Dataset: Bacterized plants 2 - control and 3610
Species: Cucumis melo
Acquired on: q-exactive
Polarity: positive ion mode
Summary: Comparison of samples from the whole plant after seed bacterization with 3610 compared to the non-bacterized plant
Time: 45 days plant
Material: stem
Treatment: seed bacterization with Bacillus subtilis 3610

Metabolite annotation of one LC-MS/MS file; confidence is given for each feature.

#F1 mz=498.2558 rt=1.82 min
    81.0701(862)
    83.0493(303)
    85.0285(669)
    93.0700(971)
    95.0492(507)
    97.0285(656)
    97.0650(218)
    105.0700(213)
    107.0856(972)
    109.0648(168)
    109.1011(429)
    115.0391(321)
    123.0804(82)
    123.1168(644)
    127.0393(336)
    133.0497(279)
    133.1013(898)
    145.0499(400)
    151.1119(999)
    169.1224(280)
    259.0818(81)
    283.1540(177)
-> Likely formula C21H36O12 ([M+NH4]+, ion C21H40NO12+).
Assigned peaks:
  81.0701 C6H9+
  83.0493 C5H7O+
  85.0285 C4H5O2+
  93.0700 C7H9+
  95.0492 C6H7O+
  97.0285 C5H5O2+
  97.0650 C6H9O+
  105.0700 C8H9+
  107.0856 C8H11+
  109.0648 C7H9O+
  109.1011 C8H13+
  115.0391 C5H7O3+
  123.0804 C8H11O+
  123.1168 C9H15+
  127.0393 C6H7O3+
  133.0497 C5H9O4+
  133.1013 C10H13+
  145.0499 C6H9O4+
  151.1119 C10H15O+
  169.1224 C10H17O2+
  259.0818 C11H15O7+

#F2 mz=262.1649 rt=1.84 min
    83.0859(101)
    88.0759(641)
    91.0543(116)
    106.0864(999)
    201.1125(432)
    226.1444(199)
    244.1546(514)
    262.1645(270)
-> Likely formula C12H23NO5 ([M+H]+, ion C12H24NO5+). Class: Fatty Acyls.
Ranked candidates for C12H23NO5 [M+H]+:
  O=C(O)CCCCCCC(=O)OCCNCCO (in silico), p=13%
  O=C(O)CCCCCCC(=O)N(CCO)CCO (in silico), p=6%
  something else, p=81%
Assigned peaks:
  83.0859 C6H11+
  88.0759 C4H10NO+
  91.0543 C7H7+
  106.0864 C4H12NO2+
  201.1125 C10H17O4+
  226.1444 C12H20NO3+
  244.1546 C12H22NO4+
  262.1645 C12H24NO5+ (precursor)

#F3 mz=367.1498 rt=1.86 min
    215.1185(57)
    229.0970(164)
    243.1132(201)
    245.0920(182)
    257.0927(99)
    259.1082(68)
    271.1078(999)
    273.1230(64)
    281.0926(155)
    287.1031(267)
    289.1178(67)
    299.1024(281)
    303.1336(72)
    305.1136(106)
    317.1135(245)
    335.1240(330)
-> Likely formula C17H22N2O7 ([M+H]+, ion C17H23N2O7+).
Assigned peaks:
  215.1185 C13H15N2O+
  229.0970 C13H13N2O2+
  243.1132 C14H15N2O2+
  245.0920 C13H13N2O3+
  257.0927 C14H13N2O3+
  259.1082 C14H15N2O3+
  271.1078 C15H15N2O3+
  273.1230 C15H17N2O3+
  281.0926 C16H13N2O3+
  287.1031 C15H15N2O4+
  289.1178 C15H17N2O4+
  299.1024 C16H15N2O4+
  303.1336 C16H19N2O4+
  305.1136 C15H17N2O5+
  317.1135 C16H17N2O5+
  335.1240 C16H19N2O6+

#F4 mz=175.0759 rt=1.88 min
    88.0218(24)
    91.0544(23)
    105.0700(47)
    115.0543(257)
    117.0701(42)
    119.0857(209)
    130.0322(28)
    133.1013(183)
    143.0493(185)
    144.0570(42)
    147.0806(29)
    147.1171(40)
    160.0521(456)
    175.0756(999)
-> Ion formula C11H11O2+; adduct and structure open.
Ranked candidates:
  Dehydrozingerone, COc1cc(C=CC(C)=O)ccc1O as [M+H-H2O]+, p=27%
  8-Methoxynaphthalene-1-ol, COc1cccc2cccc(O)c12 as [M+H]+, p=6%
  something else, p=67%
Assigned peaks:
  91.0544 C7H7+
  105.0700 C8H9+
  115.0543 C9H7+
  117.0701 C9H9+
  119.0857 C9H11+
  143.0493 C10H7O+
  147.0806 C10H11O+
  160.0521 C10H8O2+•
  175.0756 C11H11O2+ (precursor)

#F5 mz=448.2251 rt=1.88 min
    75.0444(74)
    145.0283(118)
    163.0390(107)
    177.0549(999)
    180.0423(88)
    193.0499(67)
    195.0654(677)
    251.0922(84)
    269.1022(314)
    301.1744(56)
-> Unknown.

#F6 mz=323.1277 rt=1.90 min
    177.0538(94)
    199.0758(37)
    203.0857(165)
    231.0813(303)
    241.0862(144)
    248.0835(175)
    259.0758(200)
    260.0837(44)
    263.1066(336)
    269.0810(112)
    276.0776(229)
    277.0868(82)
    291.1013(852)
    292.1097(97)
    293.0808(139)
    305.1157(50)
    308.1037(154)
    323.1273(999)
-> Ion formula C20H19O4+; adduct and structure open.
Assigned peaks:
  177.0538 C10H9O3+
  199.0758 C13H11O2+
  203.0857 C16H11+
  231.0813 C17H11O+
  241.0862 C15H13O3+
  248.0835 C17H12O2+•
  259.0758 C18H11O2+
  263.1066 C18H15O2+
  269.0810 C16H13O4+
  276.0776 C18H12O3+•
  277.0868 C18H13O3+
  291.1013 C19H15O3+
  292.1097 C19H16O3+•
  293.0808 C18H13O4+
  308.1037 C19H16O4+•
  323.1273 C20H19O4+ (precursor)

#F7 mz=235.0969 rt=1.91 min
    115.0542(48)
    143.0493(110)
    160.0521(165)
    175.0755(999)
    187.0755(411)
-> Ion formula C13H15O4+; adduct and structure open.
Assigned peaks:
  115.0542 C9H7+
  143.0493 C10H7O+
  160.0521 C10H8O2+•
  175.0755 C11H11O2+
  187.0755 C12H11O2+

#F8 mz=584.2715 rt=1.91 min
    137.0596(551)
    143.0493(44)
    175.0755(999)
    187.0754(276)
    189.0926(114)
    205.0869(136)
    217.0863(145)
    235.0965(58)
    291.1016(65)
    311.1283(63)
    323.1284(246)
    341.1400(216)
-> Likely formula C28H38O12 ([M+NH4]+, ion C28H42NO12+). Class: Lignan glycosides.
Assigned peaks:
  137.0596 C8H9O2+
  143.0493 C10H7O+
  175.0755 C11H11O2+
  187.0754 C12H11O2+
  205.0869 C12H13O3+
  217.0863 C13H13O3+
  235.0965 C13H15O4+
  291.1016 C19H15O3+
  311.1283 C19H19O4+

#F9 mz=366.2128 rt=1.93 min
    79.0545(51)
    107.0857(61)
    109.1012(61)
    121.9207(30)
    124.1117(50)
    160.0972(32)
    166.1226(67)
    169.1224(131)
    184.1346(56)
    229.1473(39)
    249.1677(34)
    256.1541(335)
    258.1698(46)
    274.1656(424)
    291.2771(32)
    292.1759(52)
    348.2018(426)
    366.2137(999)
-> Likely formula C16H31NO8 ([M+H]+, ion C16H32NO8+).
Assigned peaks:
  79.0545 C6H7+
  107.0857 C8H11+
  109.1012 C8H13+
  124.1117 C8H14N+
  160.0972 C7H14NO3+
  166.1226 C10H16NO+
  169.1224 C10H17O2+
  256.1541 C13H22NO4+
  258.1698 C13H24NO4+
  274.1656 C13H24NO5+
  292.1759 C13H26NO6+
  348.2018 C16H30NO7+
  366.2137 C16H32NO8+ (precursor)

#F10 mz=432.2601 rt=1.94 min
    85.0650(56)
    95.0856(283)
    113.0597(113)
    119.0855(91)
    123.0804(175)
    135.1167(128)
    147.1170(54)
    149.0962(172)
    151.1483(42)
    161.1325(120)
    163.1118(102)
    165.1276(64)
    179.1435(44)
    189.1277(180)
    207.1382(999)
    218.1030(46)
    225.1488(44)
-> Likely formula C21H34O8 ([M+NH4]+, ion C21H38NO8+).
Assigned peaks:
  85.0650 C5H9O+
  95.0856 C7H11+
  113.0597 C6H9O2+
  119.0855 C9H11+
  123.0804 C8H11O+
  135.1167 C10H15+
  147.1170 C11H15+
  149.0962 C10H13O+
  151.1483 C11H19+
  161.1325 C12H17+
  163.1118 C11H15O+
  165.1276 C11H17O+
  179.1435 C12H19O+
  189.1277 C13H17O+
  207.1382 C13H19O2+
  218.1030 C9H16NO5+
  225.1488 C13H21O3+

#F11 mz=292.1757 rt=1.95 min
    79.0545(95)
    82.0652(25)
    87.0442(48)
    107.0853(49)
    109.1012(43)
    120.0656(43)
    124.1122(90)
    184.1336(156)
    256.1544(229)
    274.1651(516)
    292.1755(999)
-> Ion formula C13H26NO6+; adduct and structure open.
Ranked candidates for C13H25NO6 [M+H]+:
  O=C(O)CCCCCCCC(=O)NC(CO)(CO)CO (in silico), p=7%
  O=C(O)CCCCCCCC(=O)NCC(O)C(O)CO (in silico), p=3%
  something else, p=90%
Assigned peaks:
  79.0545 C6H7+
  82.0652 C5H8N+
  87.0442 C4H7O2+
  107.0853 C8H11+
  109.1012 C8H13+
  120.0656 C4H10NO3+
  124.1122 C8H14N+
  184.1336 C10H18NO2+
  256.1544 C13H22NO4+
  274.1651 C13H24NO5+
  292.1755 C13H26NO6+ (precursor)

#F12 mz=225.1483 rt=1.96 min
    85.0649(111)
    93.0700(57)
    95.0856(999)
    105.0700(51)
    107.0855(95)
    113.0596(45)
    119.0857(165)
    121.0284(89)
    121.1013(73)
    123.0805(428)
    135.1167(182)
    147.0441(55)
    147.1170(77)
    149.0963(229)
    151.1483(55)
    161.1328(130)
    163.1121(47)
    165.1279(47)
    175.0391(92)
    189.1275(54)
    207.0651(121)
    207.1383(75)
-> Likely formula C13H20O3 ([M+H]+, ion C13H21O3+).
Assigned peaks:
  85.0649 C5H9O+
  93.0700 C7H9+
  95.0856 C7H11+
  105.0700 C8H9+
  107.0855 C8H11+
  113.0596 C6H9O2+
  119.0857 C9H11+
  121.0284 C7H5O2+
  121.1013 C9H13+
  123.0805 C8H11O+
  135.1167 C10H15+
  147.1170 C11H15+
  149.0963 C10H13O+
  151.1483 C11H19+
  161.1328 C12H17+
  163.1121 C11H15O+
  165.1279 C11H17O+
  189.1275 C13H17O+
  207.1383 C13H19O2+

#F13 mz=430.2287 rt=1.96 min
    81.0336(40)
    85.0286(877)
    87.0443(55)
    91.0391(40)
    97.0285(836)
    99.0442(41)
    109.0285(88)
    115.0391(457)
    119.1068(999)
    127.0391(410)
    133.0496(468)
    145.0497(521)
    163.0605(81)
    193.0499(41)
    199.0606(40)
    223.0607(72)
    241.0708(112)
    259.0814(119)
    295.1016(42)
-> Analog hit: 3-Hexenylvicianoside | CCC=CCCOC1OC(COC2OCC(O)C(O)C2O)C(O)C(O)C1O | [M+NH4]+ | delta +18.0106 | +H2O. Ion formula C17H36NO11+. Treat the relationship as a lead only.
Assigned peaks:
  85.0286 C4H5O2+
  87.0443 C4H7O2+
  91.0391 C3H7O3+
  97.0285 C5H5O2+
  99.0442 C5H7O2+
  109.0285 C6H5O2+
  115.0391 C5H7O3+
  119.1068 C6H15O2+
  127.0391 C6H7O3+
  133.0496 C5H9O4+
  145.0497 C6H9O4+
  163.0605 C6H11O5+
  193.0499 C10H9O4+
  199.0606 C9H11O5+
  223.0607 C11H11O5+

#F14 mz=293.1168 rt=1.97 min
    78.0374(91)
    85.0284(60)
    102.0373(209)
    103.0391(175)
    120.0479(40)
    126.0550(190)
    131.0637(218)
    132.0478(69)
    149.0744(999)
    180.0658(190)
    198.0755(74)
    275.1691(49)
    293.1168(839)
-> Ion formula C11H21N2O5S+; adduct and structure open.
Assigned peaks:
  78.0374 C2H8NS+
  85.0284 C4H5O2+
  102.0373 C4H8NS+
  103.0391 C4H7O3+
  120.0479 C4H10NOS+
  126.0550 C6H8NO2+
  131.0637 C5H11N2S+
  132.0478 C5H10NOS+
  149.0744 C5H13N2OS+
  180.0658 C9H10NO3+
  198.0755 C9H12NO4+
  293.1168 C11H21N2O5S+ (precursor)

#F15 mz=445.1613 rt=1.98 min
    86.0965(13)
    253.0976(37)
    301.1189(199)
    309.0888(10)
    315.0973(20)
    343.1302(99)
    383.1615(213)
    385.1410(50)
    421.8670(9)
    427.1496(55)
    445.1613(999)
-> Likely formula C17H30N2O8S ([M+Na]+, ion C17H30N2NaO8S+). Another ion of the same compound would help confirm this.
Assigned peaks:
  86.0965 C5H12N+
  253.0976 C10H18N2NaO2S+
  309.0888 C12H18N2NaO4S+
  343.1302 C13H24N2NaO5S+
  383.1615 C16H28N2NaO5S+
  385.1410 C15H26N2NaO6S+
  427.1496 C17H28N2NaO7S+
  445.1613 C17H30N2NaO8S+ (precursor)

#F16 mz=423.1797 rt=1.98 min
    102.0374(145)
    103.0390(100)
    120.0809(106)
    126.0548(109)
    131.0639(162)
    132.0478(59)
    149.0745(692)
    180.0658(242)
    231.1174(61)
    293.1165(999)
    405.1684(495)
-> Likely formula C17H30N2O8S ([M+H]+, ion C17H31N2O8S+).
Ranked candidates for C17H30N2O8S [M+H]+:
  CC(C)(CO)C(O)C(=O)NCCC(=O)NCCSC(=O)CC(O)CCC(=O)O, p=11%
  CC(O)(CC(=O)O)CC(=O)SCCNC(=O)CCNC(=O)C(O)C(C)(C)CO (in silico), p=5%
  something else, p=84%
Assigned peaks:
  102.0374 C4H8NS+
  103.0390 C4H7O3+
  120.0809 C8H10N+
  126.0548 C6H8NO2+
  131.0639 C5H11N2S+
  132.0478 C5H10NOS+
  149.0745 C5H13N2OS+
  180.0658 C9H10NO3+
  293.1165 C11H21N2O5S+
  405.1684 C17H29N2O7S+

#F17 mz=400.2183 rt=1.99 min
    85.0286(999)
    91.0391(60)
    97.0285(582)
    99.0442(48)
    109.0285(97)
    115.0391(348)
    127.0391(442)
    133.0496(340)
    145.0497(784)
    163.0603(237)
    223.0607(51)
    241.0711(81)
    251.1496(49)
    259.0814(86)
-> Likely formula C16H30O10 ([M+NH4]+, ion C16H34NO10+). Class: Fatty Acyls.
Ranked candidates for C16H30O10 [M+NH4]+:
  CC(C)CCOC1OC(COC2OCC(O)C(O)C2O)C(O)C(O)C1O, p=13%
  CCCCCOC1OC(COC2OCC(O)C(O)C2O)C(O)C(O)C1O (in silico), p=7%
  something else, p=80%
Assigned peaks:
  85.0286 C4H5O2+
  91.0391 C3H7O3+
  97.0285 C5H5O2+
  99.0442 C5H7O2+
  109.0285 C6H5O2+
  115.0391 C5H7O3+
  127.0391 C6H7O3+
  133.0496 C5H9O4+
  145.0497 C6H9O4+
  163.0603 C6H11O5+
  251.1496 C11H23O6+

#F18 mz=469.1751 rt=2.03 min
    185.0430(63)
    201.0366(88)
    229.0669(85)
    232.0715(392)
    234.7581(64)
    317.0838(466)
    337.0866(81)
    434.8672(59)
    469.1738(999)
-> No annotation.

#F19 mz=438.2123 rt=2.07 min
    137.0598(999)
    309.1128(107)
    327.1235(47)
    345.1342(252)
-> Likely formula C22H28O8 ([M+NH4]+, ion C22H32NO8+).
Assigned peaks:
  137.0598 C8H9O2+
  309.1128 C19H17O4+
  327.1235 C19H19O5+
  345.1342 C19H21O6+

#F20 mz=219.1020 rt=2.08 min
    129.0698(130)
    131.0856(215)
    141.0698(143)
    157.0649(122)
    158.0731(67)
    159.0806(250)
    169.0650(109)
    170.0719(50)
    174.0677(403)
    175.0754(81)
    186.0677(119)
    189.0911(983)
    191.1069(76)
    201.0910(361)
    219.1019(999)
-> Ion formula C13H15O3+; adduct and structure open.
Assigned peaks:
  129.0698 C10H9+
  131.0856 C10H11+
  141.0698 C11H9+
  157.0649 C11H9O+
  159.0806 C11H11O+
  169.0650 C12H9O+
  174.0677 C11H10O2+•
  175.0754 C11H11O2+
  186.0677 C12H10O2+•
  189.0911 C12H13O2+
  191.1069 C12H15O2+
  201.0910 C13H13O2+
  219.1019 C13H15O3+ (precursor)

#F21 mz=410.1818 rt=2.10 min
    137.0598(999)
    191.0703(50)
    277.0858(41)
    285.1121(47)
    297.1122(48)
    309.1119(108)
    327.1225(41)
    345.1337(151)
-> Likely formula C20H24O8 ([M+NH4]+, ion C20H28NO8+).
Ranked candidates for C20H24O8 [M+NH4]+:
  Massoniresinol, COc1cc(CC2(O)COC(c3ccc(O)c(OC)c3)C2(O)CO)ccc1O, p=9%
  COc1cc(C2Oc3c(OC)cc(C(O)C(O)CO)cc3C2CO)ccc1O, p=6%
  something else, p=85%
Assigned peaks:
  137.0598 C8H9O2+
  191.0703 C11H11O3+
  277.0858 C18H13O3+
  285.1121 C17H17O4+
  297.1122 C18H17O4+
  309.1119 C19H17O4+
  327.1225 C19H19O5+
  345.1337 C19H21O6+

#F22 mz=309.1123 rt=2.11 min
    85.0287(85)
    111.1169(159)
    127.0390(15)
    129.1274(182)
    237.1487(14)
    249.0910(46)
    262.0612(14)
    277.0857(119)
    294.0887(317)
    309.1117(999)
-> Best ion formula, uncertain: C19H17O4+.
Assigned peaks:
  85.0287 C4H5O2+
  127.0390 C6H7O3+
  249.0910 C17H13O2+
  277.0857 C18H13O3+
  294.0887 C18H14O4+•
  309.1117 C19H17O4+ (precursor)

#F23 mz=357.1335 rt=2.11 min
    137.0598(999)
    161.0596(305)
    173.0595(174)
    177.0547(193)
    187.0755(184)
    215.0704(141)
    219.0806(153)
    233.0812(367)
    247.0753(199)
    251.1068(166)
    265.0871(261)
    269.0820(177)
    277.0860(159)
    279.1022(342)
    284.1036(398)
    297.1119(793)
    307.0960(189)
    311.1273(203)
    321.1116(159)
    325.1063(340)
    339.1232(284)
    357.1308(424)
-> Ion formula C20H21O6+; adduct and structure open.
Assigned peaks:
  137.0598 C8H9O2+
  161.0596 C10H9O2+
  173.0595 C11H9O2+
  177.0547 C10H9O3+
  187.0755 C12H11O2+
  215.0704 C13H11O3+
  219.0806 C16H11O+
  233.0812 C13H13O4+
  247.0753 C17H11O2+
  251.1068 C17H15O2+
  265.0871 C17H13O3+
  269.0820 C16H13O4+
  277.0860 C18H13O3+
  279.1022 C18H15O3+
  284.1036 C17H16O4+•
  297.1119 C18H17O4+
  307.0960 C19H15O4+
  311.1273 C19H19O4+
  321.1116 C20H17O4+
  325.1063 C19H17O5+
  339.1232 C20H19O5+
  357.1308 C20H21O6+ (precursor)

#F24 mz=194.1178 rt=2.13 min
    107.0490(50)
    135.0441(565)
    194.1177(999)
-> Ion formula C11H16NO2+; adduct and structure open.
Assigned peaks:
  107.0490 C7H7O+
  135.0441 C8H7O2+
  194.1177 C11H16NO2+ (precursor)

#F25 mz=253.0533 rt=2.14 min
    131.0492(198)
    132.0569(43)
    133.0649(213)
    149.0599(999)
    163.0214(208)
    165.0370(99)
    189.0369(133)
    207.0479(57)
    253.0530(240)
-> Best ion formula, uncertain: C12H13O4S+.
Assigned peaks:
  131.0492 C9H7O+
  133.0649 C9H9O+
  149.0599 C9H9O2+
  163.0214 C9H7OS+
  165.0370 C9H9OS+
  189.0369 C11H9OS+
  207.0479 C11H11O2S+
  253.0530 C12H13O4S+ (precursor)
